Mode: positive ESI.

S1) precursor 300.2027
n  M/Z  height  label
1  89.0600  100  C4H9O2+ (*CCOCCO)
2  133.0865  57  C6H13O3+ (*CCOCCOCCO)
3  283.1758  38  C12H27O7+
4  177.1128  17
5  86.0967  16
6  116.0711  12
7  157.1340  11
8  255.1707  10
9  70.0657  5
10  90.0634  5
11  72.0813  5
12  195.1237  4  C8H19O5+ (*OCCOCCOCCOCCO)
13  134.0900  4
14  284.1798  4
15  87.0444  4
16  84.0812  4
17  185.1293  4
18  230.1396  3
19  239.1493  3
20  237.1604  2
21  113.0713  2
22  186.9133  2
23  69.0704  2
24  184.0435  2
25  118.0868  2
26  129.1032  2
27  154.0981  2
28  158.1177  2
29  171.1132  2
30  236.1291  2
31  172.1090  2
32  91.8872  2
33  280.7245  2
34  107.0708  2
35  86.0603  1
36  84.0449  1
ID: Hexaethylene glycol, OCCOCCOCCOCCOCCOCCO; C12H26O7, [M+NH4]+. No standard was run. Class: Organooxygen compounds. Confidence 0.95. Retention time: 120 s.
Structure candidates for C12H26O7 [M+NH4]+, most likely first: Hexaethylene glycol, OCCOCCOCCOCCOCCOCCO: 0.95 | other: 0.05

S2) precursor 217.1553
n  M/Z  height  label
1  146.1181  100  C7H16NO2+
2  86.0967  84  C5H12N+
3  72.0812  69  C4H10N+
4  144.0813  27
5  157.1338  19  C8H17N2O+
6  160.0762  13
7  147.1213  9
8  200.1288  7  C10H18NO3+
9  217.1554  6  C10H21N2O3+ (precursor)
10  84.0810  5  C5H10N+
11  182.1186  4  C10H16NO2+
12  87.1002  4
13  118.0869  4
14  172.9530  4
15  73.0847  3
16  154.9426  3
17  145.0851  3
18  145.0768  3
19  55.0549  2
20  183.1023  2
21  173.0717  2
22  62.0607  2
23  171.1503  1
24  133.9911  1
25  158.1376  1
26  74.0241  1
27  185.1295  1
ID: Likely formula C10H20N2O3 ([M+H]+, ion C10H21N2O3+). Class: Carboxylic acids and derivatives. Confidence 0.99. Retention time: 124 s.
Structure candidates for C10H20N2O3 [M+H]+, most likely first: Valylvaline, CC(C)C(N)C(=O)NC(C(=O)O)C(C)C: 0.17 | other: 0.83

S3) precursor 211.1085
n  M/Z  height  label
1  150.0919  100  C9H12NO+
2  176.0712  25  C10H10NO2+
3  168.1024  25  C9H14NO2+
4  194.0820  13  C10H12NO3+
5  211.1084  10  C10H15N2O3+ (precursor)
6  193.0979  10  C10H13N2O2+
7  151.0951  9
8  106.0654  7  C7H8N+
9  70.0656  6  C4H8N+
10  101.0600  5  C5H9O2+
11  177.0744  4
12  68.0500  3
13  122.0970  3
14  193.0505  3
15  83.0494  3
16  55.0549  3
17  81.0339  3
18  193.9307  2
19  132.0815  2
20  112.0873  2
21  169.1057  2
22  184.0617  2
23  187.9177  2
24  195.0854  2
25  123.0444  2
26  165.1028  1
27  192.1022  1
28  166.0871  1
29  194.1183  1
30  166.1230  1
31  120.0814  1
32  170.9144  1
33  86.0968  1
34  133.1018  1
35  110.0607  1
36  72.0812  1
ID: Likely formula C10H14N2O3 ([M+H]+, ion C10H15N2O3+). Confidence 0.98. Retention time: 125 s.
Structure candidates for C10H14N2O3 [M+H]+, most likely first: NC(=O)c1ccn(CCCCC(=O)O)c1 (in silico): 0.10 | other: 0.90

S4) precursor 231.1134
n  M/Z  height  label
1  158.0968  100  C11H12N+
2  188.0713  30  C11H10NO2+
3  214.0869  30  C13H12NO2+
4  231.1133  18  C13H15N2O2+ (precursor)
5  130.0657  17  C9H8N+ indolylmethyl (quinolinium)
6  168.0812  17  C12H10N+
7  159.1001  13
8  146.0606  11  C9H8NO+
9  72.0812  9
10  144.0813  7  C10H10N+
11  154.0656  6  C11H8N+
12  74.0241  6  C2H4NO2+
13  215.0903  4
14  189.0746  4
15  132.1025  4
16  102.0553  3  C4H8NO2+
17  157.0890  2
18  169.0841  2
19  185.1081  2  C12H13N2+
20  131.0690  2
21  170.0969  2  C12H12N+
22  143.0735  2
23  56.0501  2  C3H6N+
24  187.1238  2  C12H15N2+
25  196.0767  1  C13H10NO+
ID: Level 2: Tetrahydroharman-3-carboxylic acid | C13H14N2O2 | [M+H]+ | CC1NC(C(=O)O)Cc2c1[nH]c1ccccc21. Class: Alkaloids and derivatives > Harmala alkaloids. Retention time: 125 s.

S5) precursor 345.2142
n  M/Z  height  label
1  186.1244  100  C8H16N3O2+
2  200.1402  73  C9H18N3O2+
3  86.0967  69  C5H12N+
4  72.0812  59  C4H10N+
5  141.1028  26  C7H13N2O+
6  214.1191  20  C9H16N3O3+
7  169.0974  17  C8H13N2O2+
8  127.0869  14  C6H11N2O+
9  183.1134  13  C9H15N2O2+
10  155.1184  13  C8H15N2O+
11  228.1348  12  C10H18N3O3+
12  116.0709  11  C5H10NO2+
13  70.0655  10  C4H8N+
14  311.1611  9
15  201.1245  9  C9H17N2O3+
16  84.0810  8  C5H10N+
17  187.1279  7
18  132.1024  7  C6H14NO2+
19  87.0555  7  C3H7N2O+
20  152.0710  7  C8H10NO2+
21  143.1185  6  C7H15N2O+
22  118.0867  6  C5H12NO2+
23  231.1707  6  C11H23N2O3+
24  241.1553  6  C12H21N2O3+
25  327.2031  5  C15H27N4O4+
26  130.0869  4  C6H12NO2+
27  138.0920  4  C8H12NO+
28  201.1439  4
29  89.0599  4  C4H9O2+
30  180.0885  4
31  87.1000  4
32  269.1500  4
33  88.0396  4
34  55.0548  3
35  171.1129  3
36  299.1258  3
ID: Likely formula C15H28N4O5 ([M+H]+, ion C15H29N4O5+). Confidence 1.00. Retention time: 128 s.

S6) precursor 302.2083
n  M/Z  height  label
1  143.1185  100  C7H15N2O+
2  72.0812  63  C4H10N+
3  171.1132  33  C8H15N2O2+
4  285.1238  19
5  86.0967  16  C5H12N+
6  144.1217  10
7  195.0925  10
8  132.1024  8  C6H14NO2+
9  144.1024  8  C7H14NO2+
10  70.0656  7  C4H8N+
11  285.1449  5
12  84.0811  5  C5H10N+
13  130.0656  4  C9H8N+
14  73.0845  3
15  130.0869  3
16  129.1029  3
17  231.1708  3
18  172.1164  3
19  208.0974  2
20  120.0812  2
21  100.0760  2
22  55.0549  2
23  286.1280  2
24  87.1000  1
25  284.1865  1
26  152.0709  1
27  98.0967  1
28  207.0926  1
29  267.0883  1
30  203.0823  1
31  101.0601  1
32  201.1032  1
ID: Likely formula C14H27N3O4 ([M+H]+, ion C14H28N3O4+). Confidence 0.97. Retention time: 129 s.
Structure candidates for C14H27N3O4 [M+H]+, most likely first: Ala-Val-Ile, CCC(C)C(NC(=O)C(NC(=O)C(C)N)C(C)C)C(=O)O: 0.17 | Ala-Val-Leu, CC(C)CC(NC(=O)C(NC(=O)C(C)N)C(C)C)C(=O)O: 0.12 | other: 0.71

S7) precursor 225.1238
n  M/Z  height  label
1  225.1237  100  C11H17N2O3+ (precursor)
2  207.1135  80  C11H15N2O2+
3  179.1185  68  C10H15N2O+
4  167.1072  27  C10H15O2+
5  126.0554  27  C6H8NO2+
6  189.1029  26  C11H13N2O+
7  161.1078  25  C10H13N2+
8  101.0600  19  C5H9O2+
9  90.9769  15
10  149.0965  15  C10H13O+
11  55.0549  11  C4H7+
12  211.0718  10
13  208.1170  10
14  86.0966  9  C5H12N+
15  180.1216  9
16  153.1024  8  C8H13N2O+
17  125.1077  8  C7H13N2+
18  110.0603  7  C6H8NO+
19  180.1023  6  C10H14NO2+
20  145.1016  6
21  84.0446  6  C4H6NO+
22  209.1179  6
23  197.1289  6  C10H17N2O2+
24  93.0702  4  C7H9+
25  191.1073  4
26  183.0772  4  C8H11N2O3+
27  135.0810  4  C9H11O+
28  83.0494  4  C5H7O+
29  209.0816  3
30  164.0705  3  C9H10NO2+
31  162.1109  3
32  163.0760  3  C10H11O2+
33  121.1016  3  C9H13+
34  163.1118  3
35  131.0862  3
36  70.0656  3
ID: The ion is C11H17N2O3+. Confidence 1.00. Retention time: 129 s.

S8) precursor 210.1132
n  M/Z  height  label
1  150.0918  100  C9H12NO+
2  210.1131  96  C11H16NO3+ (precursor)
3  192.1027  67  C11H14NO2+
4  168.1024  38  C9H14NO2+
5  194.0822  38  C10H12NO3+
6  164.1076  37  C10H14NO+
7  146.0970  35  C10H12N+
8  148.1126  31  C10H14N+
9  82.0654  28  C5H8N+
10  94.0654  25  C6H8N+
11  120.0812  23  C8H10N+
12  176.0713  21  C10H10NO2+
13  85.0651  18  C5H9O+
14  80.0498  17  C5H6N+
15  193.0980  15
16  166.0870  15  C9H12NO2+
17  194.1298  14
18  67.0547  13  C5H7+
19  187.9177  13
20  81.0338  13  C5H5O+
21  59.0497  12  C3H7O+
22  83.0494  10  C5H7O+
23  164.0712  10  C9H10NO2+
24  193.9310  10
25  151.0395  9  C8H7O3+
26  96.0810  9  C6H10N+
27  107.0859  9  C8H11+
28  55.0549  8  C4H7+
29  101.0602  8  C5H9O2+
30  193.0505  8
31  149.0966  7  C10H13O+
32  140.1076  7  C8H14NO+
33  137.0968  6  C9H13O+
34  57.0341  6  C3H5O+
35  193.1059  6
36  100.0760  6  C5H10NO+
ID: The ion is C11H16NO3+. Confidence 0.97. Retention time: 130 s.

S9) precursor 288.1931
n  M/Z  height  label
1  129.1027  100  C6H13N2O+
2  72.0812  29  C4H10N+
3  86.0967  21  C5H12N+
4  157.0975  20  C7H13N2O2+
5  132.1024  14  C6H14NO2+
6  143.1185  11  C7H15N2O+
7  130.1061  7
8  112.0761  3
9  171.1132  2
10  55.0548  2
11  140.0712  2
12  84.0810  2
13  133.1059  2
14  206.1547  2
15  158.1009  1
16  118.0865  1
17  101.0599  1
18  234.1495  1
19  120.0811  1
ID: Likely formula C13H25N3O4 ([M+H]+, ion C13H26N3O4+). Class: Carboxylic acids and derivatives. Confidence 1.00. Retention time: 131 s.
Structure candidates for C13H25N3O4 [M+H]+, most likely first: Gly-Val-Leu, CC(C)CC(NC(=O)C(NC(=O)CN)C(C)C)C(=O)O: 0.32 | Gly-Val-Ile, CCC(C)C(NC(=O)C(NC(=O)CN)C(C)C)C(=O)O: 0.07 | other: 0.61

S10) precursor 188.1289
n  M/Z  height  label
1  138.0919  100  C8H12NO+
2  170.1180  59  C9H16NO2+
3  156.1023  56  C8H14NO2+
4  110.0968  52  C7H12N+
5  110.0604  25  C6H8NO+
6  140.1075  16  C8H14NO+
7  139.0952  10
8  95.0857  8  C7H11+
9  96.0810  7  C6H10N+
10  96.0446  7  C5H6NO+
11  171.1213  6
12  83.0858  6  C6H11+
13  157.1056  6
14  69.0704  6  C5H9+
15  111.1001  4
16  97.0650  4
17  82.0654  4
18  55.0548  3
19  97.0525  2
20  93.0702  2
21  126.0918  2
22  113.0965  2
23  188.1287  2  C9H18NO3+ (precursor)
24  85.0651  2
25  111.0637  2
26  139.0758  2
27  121.0651  1
28  120.0813  1
29  141.1108  1
30  111.0809  1
31  67.0547  1
32  71.0496  1
ID: Likely formula C9H17NO3 ([M+H]+, ion C9H18NO3+). Confidence 0.99. Retention time: 131 s.

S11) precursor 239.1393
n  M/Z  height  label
1  221.1290  100  C12H17N2O2+
2  175.1236  37  C11H15N2+
3  239.1395  28  C12H19N2O3+ (precursor)
4  222.1325  17
5  107.0607  8  C6H7N2+
6  89.0600  6
7  139.1236  5  C8H15N2+
8  176.1268  5
9  145.0323  4
10  73.0111  4
11  124.0761  3
12  133.0862  3
13  194.0824  2
14  152.0708  2
15  55.0548  1
16  193.9307  1
17  69.0702  1
18  221.0927  1
19  138.0920  1
20  166.0859  1
21  120.0813  1
22  192.1027  1
23  194.1179  1
24  101.0599  1
ID: Likely formula C12H18N2O3 ([M+H]+, ion C12H19N2O3+). Class: Carboxylic acids and derivatives. Confidence 0.97. Retention time: 132 s.

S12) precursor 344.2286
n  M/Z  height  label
1  89.0599  100  C4H9O2+ (*CCOCCO)
2  133.0865  64  C6H13O3+ (*CCOCCOCCO)
3  327.2020  26  C14H31O8+
4  177.1127  12  C8H17O4+ (*CCOCCOCCOCCO)
5  134.0898  5
6  90.0632  5
7  328.2054  5
8  87.0443  3
9  239.1494  3
10  283.1756  2
11  221.1388  2
12  178.1160  1
ID: heptaethylene glycol, OCCOCCOCCOCCOCCOCCOCCO; C14H30O8, [M+NH4]+. No standard was run. Class: Organooxygen compounds. Confidence 0.96. Retention time: 133 s.
Structure candidates for C14H30O8 [M+NH4]+, most likely first: heptaethylene glycol, OCCOCCOCCOCCOCCOCCOCCO: 0.96 | other: 0.04

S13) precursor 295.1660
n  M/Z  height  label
1  295.1658  100  C15H23N2O4+ (precursor)
2  120.0813  31  C8H10N+
3  277.1553  15  C15H21N2O3+
4  178.0870  14  C10H12NO2+
5  195.1140  14  C10H15N2O2+
6  72.0812  14  C4H10N+
7  86.0967  13  C5H12N+
8  84.0811  10  C5H10N+
9  136.0762  8  C8H10NO+
10  196.0978  7  C10H14NO3+
11  70.0655  6  C4H8N+
12  101.0600  6  C5H9O2+
13  150.0918  6  C9H12NO+
14  87.0443  5  C4H7O2+
15  129.1028  5  C6H13N2O+
16  209.1294  5  C11H17N2O2+
17  179.0704  5  C10H11O3+
18  55.0548  4  C4H7+
19  100.0758  4  C5H10NO+
20  278.1390  4  C15H20NO4+
21  278.1018  4
22  130.0869  3  C6H12NO2+
23  279.1708  3
24  149.1077  3  C9H13N2+
25  236.0913  3
26  278.1599  3
27  150.0591  3
28  234.0759  3
29  83.0494  3  C5H7O+
30  90.9768  3
31  218.0818  2  C12H12NO3+
32  84.0446  2  C4H6NO+
33  56.0501  2  C3H6N+
34  249.0871  2
35  177.0397  2
36  180.1023  2  C10H14NO2+
ID: The ion is C15H23N2O4+. Confidence 0.99. Retention time: 137 s.

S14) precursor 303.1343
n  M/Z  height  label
1  159.0921  100  C10H11N2+
2  287.1396  65
3  303.1354  48  C16H19N2O4+ (precursor)
4  144.0814  40  C10H10N+
5  86.0967  31  C5H12N+
6  72.0812  30  C4H10N+
7  132.0813  30  C9H10N+
8  170.0605  22  C11H8NO+
9  84.0812  20  C5H10N+
10  130.0658  19  C9H8N+
11  269.1753  18
12  285.1241  15  C16H17N2O3+
13  116.0710  14  C5H10NO2+
14  144.1025  14  C7H14NO2+
15  259.1449  14  C15H19N2O2+
16  70.0656  14  C4H8N+
17  195.0925  13  C13H11N2+
18  143.1184  11
19  130.0868  11  C6H12NO2+
20  118.0502  10  C4H8NO3+
21  188.0712  10  C11H10NO2+
22  130.0505  9  C5H8NO3+
23  171.1135  7  C8H15N2O2+
24  129.1028  7  C6H13N2O+
25  132.1026  7  C6H14NO2+
26  91.8881  7
27  90.9768  7
28  154.0436  7
29  120.0812  7  C8H10N+
30  84.0447  7  C4H6NO+
31  203.1399  7
32  258.1606  6
33  251.1650  6
34  55.0549  6  C4H7+
35  160.0955  6
36  98.0602  6  C5H8NO+
ID: Likely formula C16H18N2O4 ([M+H]+, ion C16H19N2O4+). Confidence 0.76. Retention time: 138 s.
Structure candidates for C16H18N2O4 [M+H]+, most likely first: CC(=O)CCC(=O)NC(Cc1c[nH]c2ccccc12)C(=O)O (in silico): 0.07 | 3-(1H-indol-3-yl)-2-(5-oxopentanoylamino)propanoic acid, O=CCCCC(=O)NC(Cc1c[nH]c2ccccc12)C(=O)O: 0.03 | other: 0.90

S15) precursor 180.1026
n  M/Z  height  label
1  80.0498  100  C5H6N+
2  180.1025  93  C10H14NO2+ (precursor)
3  101.0600  52  C5H9O2+
4  55.0549  29  C4H7+
5  83.0494  11  C5H7O+
6  94.0654  11  C6H8N+
7  150.0919  11  C9H12NO+
8  111.9687  9
9  120.0812  7  C8H10N+
10  81.0532  6
11  59.0498  4  C3H7O+
12  102.0633  4
13  139.9639  3
14  138.0920  2
15  134.0969  2
16  152.1076  2
17  121.0652  1
18  70.9423  1
19  112.9672  1
20  136.0764  1
21  153.1028  1
22  53.0392  1
23  164.0709  1
24  96.9721  1
25  135.0810  1
26  56.0582  1
27  129.9794  1
28  82.0654  1
29  103.0579  1
ID: The ion is C10H14NO2+. Confidence 0.99. Retention time: 139 s.

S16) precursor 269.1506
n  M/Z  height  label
1  164.0709  100  C9H10NO2+
2  224.0923  61  C11H14NO4+
3  182.0819  28  C9H12NO3+
4  233.1541  21
5  206.0818  20  C11H12NO3+
6  225.0956  14
7  122.0604  14  C7H8NO+
8  105.0702  13  C8H9+
9  86.0967  12  C5H12N+
10  252.1235  12  C13H18NO4+
11  70.0656  11  C4H8N+
12  81.0701  11  C6H9+
13  205.0978  11  C11H13N2O2+
14  179.1073  10  C11H15O2+
15  165.0744  10
16  84.0810  10  C5H10N+
17  269.1518  10  C13H21N2O4+ (precursor)
18  120.0812  9  C8H10N+
19  182.0970  9
20  55.0549  8  C4H7+
21  251.1759  8
22  119.0861  8  C9H11+
23  129.1027  8  C6H13N2O+
24  149.0966  7  C10H13O+
25  101.0600  7  C5H9O2+
26  251.1395  7  C13H19N2O3+
27  133.1017  7  C10H13+
28  126.0916  7  C7H12NO+
29  109.1015  7  C8H13+
30  178.0871  6  C10H12NO2+
31  93.0702  6  C7H9+
32  95.0858  6  C7H11+
33  173.1330  6
34  192.1027  6  C11H14NO2+
35  224.0377  6
36  251.1643  6
ID: Likely formula C13H17NO4 ([M+NH4]+, ion C13H21N2O4+). Confidence 0.86. Retention time: 140 s.

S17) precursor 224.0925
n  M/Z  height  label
1  164.0710  100  C9H10NO2+
2  182.0819  58  C9H12NO3+
3  122.0605  33  C7H8NO+
4  165.0744  11
5  224.0922  7  C11H14NO4+ (precursor)
6  125.0715  6
7  183.0853  5
8  207.1136  4
9  206.0820  4  C11H12NO3+
10  141.9592  4
11  113.9642  3
12  126.0557  3
13  123.0637  3
14  101.0601  3
15  179.1186  3
16  55.0548  2
17  93.0701  2
18  155.9752  2
19  159.0445  2
20  200.9734  2
21  188.0712  2
22  156.9828  2
23  177.9570  2
24  165.0551  2
25  146.0606  2
26  137.9649  2
27  83.0493  2
28  208.0614  1
29  124.0398  1
30  110.0605  1
31  121.0653  1
32  161.0966  1
33  91.0544  1
34  206.1188  1
35  159.9697  1
36  86.0967  1
ID: The ion is C11H14NO4+. Class: Phenylpropanoic acids. Confidence 1.00. Co-elutes with S16, which gives this ion as a fragment: possibly formed in the source. Retention time: 140 s.

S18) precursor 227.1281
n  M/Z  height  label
1  121.1016  100  C9H13+
2  163.1121  22  C11H15O+
3  191.1074  20  C12H15O2+
4  181.1229  14  C11H17O2+
5  122.1049  11
6  227.1283  10  C12H19O4+ (precursor)
7  149.0966  8  C10H13O+
8  119.0860  7  C9H11+
9  133.1017  6  C10H13+
10  209.1179  6  C12H17O3+
11  145.1017  4  C11H13+
12  135.1174  4  C10H15+
13  167.1071  4  C10H15O2+
14  151.1122  4  C10H15O+
15  131.0861  4  C10H11+
16  192.1105  3
17  164.1156  3
18  193.1230  3
19  194.1183  2
20  105.0702  2
21  147.1174  2
22  93.0702  2
23  180.1025  2
24  211.1336  2
25  107.0859  2
26  182.1264  2
27  79.0546  2
28  81.0702  1
29  155.0708  1
30  90.9769  1
ID: The ion is C12H19O4+. Confidence 1.00. Retention time: 156 s.

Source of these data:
Organism or sample type: Homo sapiens
Acquired on: Q Exactive
Treatment: vegan diet
Extract: methanol-water (1:1)
Material: feces
Material form: aqueous
Method: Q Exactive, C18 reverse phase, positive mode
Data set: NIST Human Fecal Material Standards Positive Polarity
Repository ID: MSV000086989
